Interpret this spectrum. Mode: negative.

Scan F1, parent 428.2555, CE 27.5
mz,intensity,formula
59.0137,7,C2H3O2-
130.0871,18,C6H12NO2-
166.1233,7,C10H16NO-
201.1035,3,
210.1131,6,C11H16NO3-
211.1209,2,
413.2322,83,C23H31N3O4-•
428.2555,100,C24H34N3O4- precursor
Annotation: Ion C24H34N3O4-, likely [M-H]- of C24H35N3O4; structure open. (p = 0.96).

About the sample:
Species named by the depositors: Selaginella moellendorffii
MS platform: Q Exactive
Title: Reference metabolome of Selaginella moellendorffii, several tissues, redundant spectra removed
